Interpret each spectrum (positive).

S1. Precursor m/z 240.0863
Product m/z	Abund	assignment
57.0338	86	C3H5O+
59.0494	340	C3H7O+
69.0333	291	C4H5O+
71.0126	120	C3H3O2+
71.0491	92	C4H7O+
73.0282	104	C3H5O2+
81.0333	210	C5H5O+
83.0491	79	C5H7O+
85.0284	786	C4H5O2+
96.0439	85	C5H6NO+
97.0283	549	C5H5O2+
99.0438	247	C5H7O2+
103.0752	101	C5H11O2+
105.0334	808	C7H5O+
106.0367	106
109.0282	303	C6H5O2+
111.0438	262	C6H7O2+
112.0391	224	C5H6NO2+
113.0230	74	C5H5O3+
127.0389	484	C6H7O3+
140.0344	379	C6H6NO3+
145.0495	180	C6H9O4+
154.0499	84	C7H8NO3+
163.0751	555	C10H11O2+
181.0491	73	C9H9O4+
187.0602	430	C8H11O5+
222.0754	111	C11H12NO4+
240.0865	999	precursor
Interpretation: Ion formula probably C11H14NO5+. Eluted at 1.7 min.

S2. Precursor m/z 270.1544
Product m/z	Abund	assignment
55.0543	36
61.0285	57	C2H5O2+
69.0335	190	C4H5O+
73.0647	301	C4H9O+
81.0335	28
85.0283	999	C4H5O2+
91.0388	27
97.0284	297	C5H5O2+
99.0437	56	C5H7O2+
103.0388	177	C4H7O3+
109.0285	117	C6H5O2+
113.9637	35
124.0391	25
127.0388	319	C6H7O3+
137.0594	113	C8H9O2+
140.0338	66
145.0491	188	C6H9O4+
147.0438	109	C9H7O2+
163.0602	23
197.0594	27
201.9575	22
211.0580	23
211.0756	27
211.1438	82
227.0690	123
237.0540	29
239.0690	31
241.0853	57
Interpretation: C10H24NO7+; most likely C10H20O7 as [M+NH4]+. No structure assigned. Eluted at 1.7 min.
Candidates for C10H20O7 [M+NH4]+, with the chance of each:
  2,3-Butanediol glucoside, CC(O)C(C)OC1OC(CO)C(O)C(O)C1O, p=8%
  2-(3-hydroxybutoxy)-6-(hydroxymethyl)oxane-3,4,5-triol, CC(O)CCOC1OC(CO)C(O)C(O)C1O, p=5%
  none of these, p=87%

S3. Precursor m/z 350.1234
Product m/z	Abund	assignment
69.0334	158	C4H5O+
83.0488	32
85.0283	203	C4H5O2+
95.0856	46	C7H11+
96.0443	162	C5H6NO+
97.0284	244	C5H5O2+
108.0446	39
116.0456	50
124.0761	39
125.0597	37
127.0389	106	C6H7O3+
130.0498	58	C5H8NO3+
135.0438	47	C8H7O2+
137.0600	146	C8H9O2+
138.0549	41	C7H8NO2+
147.0437	45	C9H7O2+
151.0751	48	C9H11O2+
153.0181	999	C7H5O4+
153.0544	140	C8H9O3+
154.0507	43
167.0699	286	C9H11O3+
169.0853	55	C9H13O3+
171.0288	40	C7H7O5+
177.0545	182	C10H9O3+
209.0800	37
297.0612	35
315.0733	37
350.1241	33	precursor
Interpretation: Ion formula probably C17H20NO7+. Eluted at 1.7 min.

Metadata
The study covers: Bacteria, Fungi
Instrument: Q Exactive Plus
Study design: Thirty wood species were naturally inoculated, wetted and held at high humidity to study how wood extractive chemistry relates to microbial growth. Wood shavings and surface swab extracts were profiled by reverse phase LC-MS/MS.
Material: wood shavings extract
Method: reverse phase LC-MS/MS, Q Exactive Plus
Study: Chemical composition of material extractives influences microbial growth and dynamics on wetted wood materials
